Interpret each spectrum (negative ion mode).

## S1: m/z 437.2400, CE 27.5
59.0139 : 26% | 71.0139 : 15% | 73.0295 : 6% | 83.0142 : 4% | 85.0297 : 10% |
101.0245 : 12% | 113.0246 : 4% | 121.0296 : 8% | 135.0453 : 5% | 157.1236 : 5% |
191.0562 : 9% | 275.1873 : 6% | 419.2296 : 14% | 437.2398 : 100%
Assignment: Likely formula C20H38O10 ([M-H]-, ion C20H37O10-). Estimated probability 0.95.
Assigned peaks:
- 437.2398 C20H37O10- precursor
- 419.2296 C20H35O9- (H2O lost)
- 275.1873 C14H27O5-
- 191.0562 C7H11O6-
- 157.1236 C9H17O2-
- 135.0453 C8H7O2-
- 121.0296 C7H5O2-
- 113.0246 C5H5O3-
- 101.0245 C4H5O3-
- 85.0297 C4H5O2-
- 83.0142 C4H3O2-
- 73.0295 C3H5O2-
- 71.0139 C3H3O2-
- 59.0139 C2H3O2-

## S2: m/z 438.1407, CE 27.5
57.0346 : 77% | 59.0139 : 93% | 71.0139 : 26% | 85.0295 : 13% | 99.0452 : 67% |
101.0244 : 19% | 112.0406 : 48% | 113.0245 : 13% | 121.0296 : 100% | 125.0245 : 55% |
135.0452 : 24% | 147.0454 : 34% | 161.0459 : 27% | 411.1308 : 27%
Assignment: Likely formula C20H25NO10 ([M-H]-, ion C20H24NO10-). Estimated probability 0.87.
Assigned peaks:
- 411.1308 C19H23O10- (HCN lost)
- 161.0459 C6H9O5-
- 147.0454 C9H7O2-
- 135.0452 C8H7O2-
- 125.0245 C6H5O3-
- 121.0296 C7H5O2-
- 113.0245 C5H5O3-
- 112.0406 C5H6NO2-
- 101.0244 C4H5O3-
- 99.0452 C5H7O2-
- 85.0295 C4H5O2-
- 71.0139 C3H3O2-
- 59.0139 C2H3O2-
- 57.0346 C3H5O-

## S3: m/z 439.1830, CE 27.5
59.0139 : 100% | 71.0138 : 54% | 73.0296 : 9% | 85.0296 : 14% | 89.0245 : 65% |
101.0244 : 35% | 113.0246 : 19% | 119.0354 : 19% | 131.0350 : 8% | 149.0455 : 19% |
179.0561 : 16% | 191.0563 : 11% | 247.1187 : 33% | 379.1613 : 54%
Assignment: Ion formula C18H31O12-; adduct and structure open. Estimated probability 1.00.
Assigned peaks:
- 379.1613 C16H27O10- (C2H4O2 lost)
- 247.1187 C11H19O6-
- 191.0563 C7H11O6-
- 179.0561 C6H11O6-
- 149.0455 C5H9O5-
- 131.0350 C5H7O4-
- 119.0354 C4H7O4-
- 113.0246 C5H5O3-
- 101.0244 C4H5O3-
- 89.0245 C3H5O3-
- 85.0296 C4H5O2-
- 73.0296 C3H5O2-
- 71.0138 C3H3O2-
- 59.0139 C2H3O2-

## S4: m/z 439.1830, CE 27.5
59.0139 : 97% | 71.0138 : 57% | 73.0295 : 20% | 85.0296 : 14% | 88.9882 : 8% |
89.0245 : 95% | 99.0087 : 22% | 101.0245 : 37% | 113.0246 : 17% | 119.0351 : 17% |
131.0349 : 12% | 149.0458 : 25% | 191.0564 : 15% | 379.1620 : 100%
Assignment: Ion formula C18H31O12-; adduct and structure open. Estimated probability 1.00.
Assigned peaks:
- 379.1620 C16H27O10- (C2H4O2 lost)
- 191.0564 C7H11O6-
- 149.0458 C5H9O5-
- 131.0349 C5H7O4-
- 119.0351 C4H7O4-
- 113.0246 C5H5O3-
- 101.0245 C4H5O3-
- 99.0087 C4H3O3-
- 89.0245 C3H5O3-
- 88.9882 C2HO4-
- 85.0296 C4H5O2-
- 73.0295 C3H5O2-
- 71.0138 C3H3O2-
- 59.0139 C2H3O2-

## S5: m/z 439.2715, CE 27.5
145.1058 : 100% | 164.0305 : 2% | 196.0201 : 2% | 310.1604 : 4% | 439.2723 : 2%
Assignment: Unknown.

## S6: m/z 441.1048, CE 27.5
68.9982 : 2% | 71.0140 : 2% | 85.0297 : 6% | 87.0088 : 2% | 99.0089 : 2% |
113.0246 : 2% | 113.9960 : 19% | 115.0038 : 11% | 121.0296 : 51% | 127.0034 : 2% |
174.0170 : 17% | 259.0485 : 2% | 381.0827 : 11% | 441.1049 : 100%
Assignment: Ion formula C19H21O12-; adduct and structure open. Estimated probability 0.99.
Assigned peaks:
- 441.1049 C19H21O12- precursor
- 381.0827 C17H17O10- (C2H4O2 lost)
- 174.0170 C6H6O6-•
- 121.0296 C7H5O2-
- 115.0038 C4H3O4-
- 113.9960 C4H2O4-•
- 113.0246 C5H5O3-
- 85.0297 C4H5O2-
- 71.0140 C3H3O2-

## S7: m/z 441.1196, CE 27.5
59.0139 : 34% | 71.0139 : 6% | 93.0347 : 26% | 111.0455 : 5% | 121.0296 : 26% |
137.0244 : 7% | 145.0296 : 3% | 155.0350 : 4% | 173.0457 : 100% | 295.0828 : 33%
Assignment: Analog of 4-P-Coumaroylquinic acid (O=C(C=Cc1ccc(O)cc1)OC1C(O)CC(O)(C(=O)O)CC1O); mass difference +104.0262, +C7H4O. Ion C23H21O9-, neutral C23H22O9. The link is tentative.
Assigned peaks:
- 295.0828 C14H15O7-
- 173.0457 C7H9O5-
- 155.0350 C7H7O4-
- 145.0296 C9H5O2-
- 137.0244 C7H5O3-
- 111.0455 C6H7O2-
- 93.0347 C6H5O-
- 71.0139 C3H3O2-
- 59.0139 C2H3O2-

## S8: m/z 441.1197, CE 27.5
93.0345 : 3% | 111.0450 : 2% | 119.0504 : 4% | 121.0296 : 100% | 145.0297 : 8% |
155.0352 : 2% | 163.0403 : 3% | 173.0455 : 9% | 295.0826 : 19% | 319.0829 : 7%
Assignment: Likely formula C23H22O9 ([M-H]-, ion C23H21O9-). Likely class: Organooxygen compounds. Estimated probability 0.98.
Assigned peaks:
- 319.0829 C16H15O7-
- 295.0826 C14H15O7-
- 173.0455 C7H9O5-
- 145.0297 C9H5O2-
- 121.0296 C7H5O2-
- 119.0504 C8H7O-

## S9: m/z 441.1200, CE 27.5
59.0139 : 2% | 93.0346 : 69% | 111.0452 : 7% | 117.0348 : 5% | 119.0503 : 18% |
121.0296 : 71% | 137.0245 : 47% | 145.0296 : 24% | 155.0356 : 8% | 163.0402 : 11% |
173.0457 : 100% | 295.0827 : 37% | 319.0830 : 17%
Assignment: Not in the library, but it fragments like 4-P-Coumaroylquinic acid (O=C(C=Cc1ccc(O)cc1)OC1C(O)CC(O)(C(=O)O)CC1O) offset by +104.0262 = +C7H4O. Likely C23H22O9, observed as [M-H]-. The scaffold is a hypothesis. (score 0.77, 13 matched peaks).
Assigned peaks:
- 295.0827 C14H15O7-
- 173.0457 C7H9O5-
- 163.0402 C9H7O3-
- 155.0356 C7H7O4-
- 145.0296 C9H5O2-
- 137.0245 C7H5O3-
- 119.0503 C8H7O-
- 111.0452 C6H7O2-
- 93.0346 C6H5O-
- 59.0139 C2H3O2-

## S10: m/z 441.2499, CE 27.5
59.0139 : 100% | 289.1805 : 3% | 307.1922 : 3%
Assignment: Ion formula C23H37O8-; adduct and structure open. Estimated probability 0.96.
Assigned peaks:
- 59.0139 C2H3O2-

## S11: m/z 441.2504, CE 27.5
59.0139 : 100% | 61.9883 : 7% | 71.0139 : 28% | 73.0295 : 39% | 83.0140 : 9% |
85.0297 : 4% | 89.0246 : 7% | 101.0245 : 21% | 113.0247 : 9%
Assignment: Likely formula C23H38O8 ([M-H]-, ion C23H37O8-). Estimated probability 0.90.
Assigned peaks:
- 113.0247 C5H5O3-
- 101.0245 C4H5O3-
- 89.0246 C3H5O3-
- 85.0297 C4H5O2-
- 83.0140 C4H3O2-
- 73.0295 C3H5O2-
- 71.0139 C3H3O2-
- 59.0139 C2H3O2-

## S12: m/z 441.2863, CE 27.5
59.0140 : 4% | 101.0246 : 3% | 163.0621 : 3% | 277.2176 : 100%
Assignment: Likely formula C24H42O7 ([M-H]-, ion C24H41O7-). Likely class: Fatty Acyls. Estimated probability 0.99.
Assigned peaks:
- 277.2176 C18H29O2-
- 59.0140 C2H3O2-

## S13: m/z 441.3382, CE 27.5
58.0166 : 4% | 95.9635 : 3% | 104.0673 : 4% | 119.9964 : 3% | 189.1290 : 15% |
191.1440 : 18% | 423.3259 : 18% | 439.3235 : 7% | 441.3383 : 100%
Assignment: Best ion formula, uncertain: C29H45O3-. Estimated probability 0.85.
Assigned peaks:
- 441.3383 C29H45O3- precursor
- 423.3259 C29H43O2- (H2O lost)
- 191.1440 C13H19O-
- 189.1290 C13H17O-

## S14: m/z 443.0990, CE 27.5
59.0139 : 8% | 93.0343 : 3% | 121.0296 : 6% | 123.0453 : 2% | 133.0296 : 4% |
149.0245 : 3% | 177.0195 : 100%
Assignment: Ion formula C22H19O10-; adduct and structure open. Estimated probability 0.92.
Assigned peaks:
- 177.0195 C9H5O4-
- 121.0296 C7H5O2-
- 59.0139 C2H3O2-

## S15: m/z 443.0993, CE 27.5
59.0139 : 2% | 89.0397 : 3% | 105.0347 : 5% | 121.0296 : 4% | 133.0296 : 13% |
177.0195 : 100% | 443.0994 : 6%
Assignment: Ion formula C22H19O10-; adduct and structure open. Estimated probability 0.92.
Assigned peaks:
- 443.0994 C22H19O10- precursor
- 177.0195 C9H5O4-
- 133.0296 C8H5O2-
- 121.0296 C7H5O2-
- 105.0347 C7H5O-

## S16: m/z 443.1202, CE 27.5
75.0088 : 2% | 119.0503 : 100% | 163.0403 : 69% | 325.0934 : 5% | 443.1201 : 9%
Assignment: Likely formula C19H24O12 ([M-H]-, ion C19H23O12-). Estimated probability 0.99.
Assigned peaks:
- 443.1201 C19H23O12- precursor
- 325.0934 C15H17O8-
- 163.0403 C9H7O3-
- 119.0503 C8H7O-

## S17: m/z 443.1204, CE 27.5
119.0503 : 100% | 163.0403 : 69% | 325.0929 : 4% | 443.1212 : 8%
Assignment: Likely formula C19H24O12 ([M-H]-, ion C19H23O12-). Likely class: Organooxygen compounds. Estimated probability 0.99.
Assigned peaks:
- 443.1212 C19H23O12- precursor
- 325.0929 C15H17O8-
- 163.0403 C9H7O3-
- 119.0503 C8H7O-

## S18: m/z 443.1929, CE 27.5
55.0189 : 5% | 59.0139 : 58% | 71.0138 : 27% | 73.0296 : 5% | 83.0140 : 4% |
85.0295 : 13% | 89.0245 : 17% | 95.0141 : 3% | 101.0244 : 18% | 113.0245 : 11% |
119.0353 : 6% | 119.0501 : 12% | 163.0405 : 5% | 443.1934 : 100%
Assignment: Likely formula C21H32O10 ([M-H]-, ion C21H31O10-). Likely class: Prenol lipids. Estimated probability 0.97.
Candidates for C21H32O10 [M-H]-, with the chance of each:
- dihydrophaseic acid 4-O-glucoside, CC(C=CC1(O)C2(C)COC1(C)CC(OC1OC(CO)C(O)C(O)C1O)C2)=CC(=O)O: 0.16
- other: 0.84
Assigned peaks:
- 443.1934 C21H31O10- precursor
- 163.0405 C9H7O3-
- 119.0501 C8H7O-
- 119.0353 C4H7O4-
- 113.0245 C5H5O3-
- 101.0244 C4H5O3-
- 95.0141 C5H3O2-
- 89.0245 C3H5O3-
- 85.0295 C4H5O2-
- 83.0140 C4H3O2-
- 73.0296 C3H5O2-
- 71.0138 C3H3O2-
- 59.0139 C2H3O2-
- 55.0189 C3H3O-

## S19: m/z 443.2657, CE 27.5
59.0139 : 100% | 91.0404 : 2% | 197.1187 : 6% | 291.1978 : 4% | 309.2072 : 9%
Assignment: Ion formula C23H39O8-; adduct and structure open. Estimated probability 0.95.
Assigned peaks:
- 309.2072 C18H29O4-
- 291.1978 C18H27O3-
- 197.1187 C11H17O3-
- 59.0139 C2H3O2-

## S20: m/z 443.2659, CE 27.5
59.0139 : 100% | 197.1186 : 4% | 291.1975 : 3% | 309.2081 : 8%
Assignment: Ion formula C23H39O8-; adduct and structure open. Estimated probability 0.95.
Assigned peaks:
- 309.2081 C18H29O4-
- 197.1186 C11H17O3-
- 59.0139 C2H3O2-

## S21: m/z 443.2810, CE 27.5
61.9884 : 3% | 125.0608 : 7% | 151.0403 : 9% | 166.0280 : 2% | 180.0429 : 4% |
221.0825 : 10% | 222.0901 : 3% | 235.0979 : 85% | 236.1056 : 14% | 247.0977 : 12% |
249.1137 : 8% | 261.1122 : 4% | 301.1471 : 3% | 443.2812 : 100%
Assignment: Likely formula C27H40O5 ([M-H]-, ion C27H39O5-). Estimated probability 0.98.
Candidates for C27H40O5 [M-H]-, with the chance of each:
- CCC(C)C(=O)C1=C(O)C(C)=C2OC(C(C)(O)CCC=C(C)C)CC2(CC=C(C)C)C1=O: 0.07
- C=C(C)C1CCC(C)(O)C1CC1=C(O)C(C)(CC=C(C)C)C(=O)C(C(=O)C(C)CC)=C1O: 0.04
- other: 0.89
Assigned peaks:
- 443.2812 C27H39O5- precursor
- 249.1137 C14H17O4-
- 247.0977 C14H15O4-
- 236.1056 C13H16O4-•
- 235.0979 C13H15O4-
- 221.0825 C12H13O4-
- 151.0403 C8H7O3-
- 125.0608 C7H9O2-

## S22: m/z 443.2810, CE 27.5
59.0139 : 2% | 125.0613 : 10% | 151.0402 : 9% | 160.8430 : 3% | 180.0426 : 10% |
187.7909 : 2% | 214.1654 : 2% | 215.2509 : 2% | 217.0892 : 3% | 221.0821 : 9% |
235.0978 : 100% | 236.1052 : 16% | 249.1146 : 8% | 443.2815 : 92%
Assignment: Likely formula C27H40O5 ([M-H]-, ion C27H39O5-). Estimated probability 0.98.
Candidates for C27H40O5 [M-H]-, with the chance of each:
- CCC(C)C(=O)C1=C(O)C(C)=C2OC(C(C)(O)CCC=C(C)C)CC2(CC=C(C)C)C1=O: 0.07
- C=C(C)C1CCC(C)(O)C1CC1=C(O)C(C)(CC=C(C)C)C(=O)C(C(=O)C(C)CC)=C1O: 0.04
- other: 0.89
Assigned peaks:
- 443.2815 C27H39O5- precursor
- 236.1052 C13H16O4-•
- 235.0978 C13H15O4-
- 221.0821 C12H13O4-
- 180.0426 C9H8O4-•
- 151.0402 C8H7O3-
- 125.0613 C7H9O2-

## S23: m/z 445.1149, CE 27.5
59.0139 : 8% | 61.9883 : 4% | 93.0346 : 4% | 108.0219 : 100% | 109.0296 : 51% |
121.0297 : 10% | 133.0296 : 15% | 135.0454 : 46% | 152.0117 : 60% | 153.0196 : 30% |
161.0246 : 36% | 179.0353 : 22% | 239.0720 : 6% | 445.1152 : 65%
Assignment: Likely formula C22H22O10 ([M-H]-, ion C22H21O10-). Likely class: Organooxygen compounds. Estimated probability 0.97.
Assigned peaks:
- 445.1152 C22H21O10- precursor
- 239.0720 C15H11O3-
- 179.0353 C9H7O4-
- 161.0246 C9H5O3-
- 153.0196 C7H5O4-
- 152.0117 C7H4O4-•
- 135.0454 C8H7O2-
- 133.0296 C8H5O2-
- 121.0297 C7H5O2-
- 109.0296 C6H5O2-
- 108.0219 C6H4O2-•
- 59.0139 C2H3O2-

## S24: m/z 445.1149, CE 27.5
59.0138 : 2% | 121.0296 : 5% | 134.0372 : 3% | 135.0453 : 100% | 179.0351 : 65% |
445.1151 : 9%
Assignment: Likely formula C22H22O10 ([M-H]-, ion C22H21O10-). Estimated probability 0.99.
Assigned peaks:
- 445.1151 C22H21O10- precursor
- 179.0351 C9H7O4-
- 135.0453 C8H7O2-
- 121.0296 C7H5O2-

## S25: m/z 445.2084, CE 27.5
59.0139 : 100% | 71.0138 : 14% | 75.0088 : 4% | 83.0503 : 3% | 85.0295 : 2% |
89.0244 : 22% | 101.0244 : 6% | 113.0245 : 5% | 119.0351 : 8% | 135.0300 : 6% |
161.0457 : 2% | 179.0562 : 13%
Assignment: Likely formula C21H34O10 ([M-H]-, ion C21H33O10-). Likely class: Prenol lipids. Estimated probability 0.73.
Candidates, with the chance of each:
- CC(C=CC1(O)C(C)(C)CC(OC2OC(CO)C(O)C(O)C2O)CC1(C)O)=CC(=O)O as [M-H]-: 0.05
- CC(=O)C=CC=C1C(C)(C)CC(OC2OC(CO)C(O)C(O)C2O)CC1(C)O as [M+HCOO]-: 0.04
- CC(=CCC(COC1OC(CO)C(O)C(O)C1O)C(C)C(=O)O)CC1CC(C)C(=O)O1 as [M-H]-: 0.03
- other: 0.88
Assigned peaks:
- 179.0562 C6H11O6-
- 135.0300 C4H7O5-
- 119.0351 C4H7O4-
- 113.0245 C5H5O3-
- 101.0244 C4H5O3-
- 89.0244 C3H5O3-
- 71.0138 C3H3O2-
- 59.0139 C2H3O2-

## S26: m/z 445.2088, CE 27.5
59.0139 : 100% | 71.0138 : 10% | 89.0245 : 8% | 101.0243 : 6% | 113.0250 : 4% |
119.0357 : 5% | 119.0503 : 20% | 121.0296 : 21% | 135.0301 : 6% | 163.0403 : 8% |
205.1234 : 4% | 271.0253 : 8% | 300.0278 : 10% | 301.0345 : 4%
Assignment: Ion formula C21H33O10-; adduct and structure open. Likely class: Fatty Acyls. Estimated probability 1.00.
Assigned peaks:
- 205.1234 C13H17O2-
- 163.0403 C9H7O3-
- 135.0301 C4H7O5-
- 121.0296 C7H5O2-
- 119.0503 C8H7O-
- 119.0357 C4H7O4-
- 113.0250 C5H5O3-
- 101.0243 C4H5O3-
- 89.0245 C3H5O3-
- 71.0138 C3H3O2-
- 59.0139 C2H3O2-

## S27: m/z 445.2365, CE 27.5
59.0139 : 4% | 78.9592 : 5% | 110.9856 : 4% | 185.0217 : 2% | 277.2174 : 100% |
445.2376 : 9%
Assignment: Likely formula C22H39O7P ([M-H]-, ion C22H38O7P-). Likely class: Glycerophospholipids. Estimated probability 0.98.
Candidates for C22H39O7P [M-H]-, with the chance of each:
- CCC=CCC=CCC=CCCCCCCCC(=O)OCC(O)COP(=O)(O)OC (in silico): 0.13
- CCC=CCC=CCC=CCCCCCCCC(=O)OC(CO)COP(=O)(O)OC (in silico): 0.04
- other: 0.83
Assigned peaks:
- 445.2376 C22H38O7P- precursor
- 277.2174 C18H29O2-
- 110.9856 CH4O4P-
- 78.9592 O3P-

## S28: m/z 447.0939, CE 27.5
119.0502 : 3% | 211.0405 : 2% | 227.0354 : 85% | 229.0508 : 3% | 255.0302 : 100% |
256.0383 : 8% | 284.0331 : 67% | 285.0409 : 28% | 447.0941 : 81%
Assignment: [M-H]-, C21H20O11, O=c1c(OC2OC(CO)C(O)C(O)C2O)c(-c2ccc(O)cc2)oc2cc(O)cc(O)c12, Kaempferol-3-O-glucoside [level 2] Isomers are not excluded. Class: Phenylpropanoids and polyketides / Flavonoids.
Assigned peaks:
- 447.0941 C21H19O11- precursor
- 285.0409 C15H9O6-
- 284.0331 C15H8O6-•
- 229.0508 C13H9O4-
- 227.0354 C13H7O4-
- 211.0405 C13H7O3-

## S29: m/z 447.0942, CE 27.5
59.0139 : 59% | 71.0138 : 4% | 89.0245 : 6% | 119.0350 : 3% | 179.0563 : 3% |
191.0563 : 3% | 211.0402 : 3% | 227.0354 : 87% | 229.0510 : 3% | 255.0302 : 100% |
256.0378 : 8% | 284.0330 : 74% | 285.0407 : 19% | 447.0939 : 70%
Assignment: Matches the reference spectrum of Kaempferol-3-O-glucoside. Formula C21H20O11, ion [M-H]-, structure O=c1c(OC2OC(CO)C(O)C(O)C2O)c(-c2ccc(O)cc2)oc2cc(O)cc(O)c12. Stereochemistry is not determined. (Phenylpropanoids and polyketides / Flavonoids). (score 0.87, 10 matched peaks).
Assigned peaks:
- 447.0939 C21H19O11- precursor
- 285.0407 C15H9O6-
- 284.0330 C15H8O6-•
- 229.0510 C13H9O4-
- 227.0354 C13H7O4-
- 211.0402 C13H7O3-

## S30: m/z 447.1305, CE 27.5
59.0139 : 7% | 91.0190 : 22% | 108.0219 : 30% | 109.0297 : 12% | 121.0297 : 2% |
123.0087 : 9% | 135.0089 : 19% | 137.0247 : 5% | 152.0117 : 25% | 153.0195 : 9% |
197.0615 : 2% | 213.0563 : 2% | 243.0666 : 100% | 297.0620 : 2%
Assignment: Likely formula C22H24O10 ([M-H]-, ion C22H23O10-). Estimated probability 0.99.
Assigned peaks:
- 243.0666 C14H11O4-
- 153.0195 C7H5O4-
- 152.0117 C7H4O4-•
- 137.0247 C7H5O3-
- 109.0297 C6H5O2-
- 108.0219 C6H4O2-•
- 59.0139 C2H3O2-

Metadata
Source given for the study: Prunus persica
Instrument: Q Exactive
Data set: Reference metabolome of Prunus persica, several tissues, redundant spectra removed
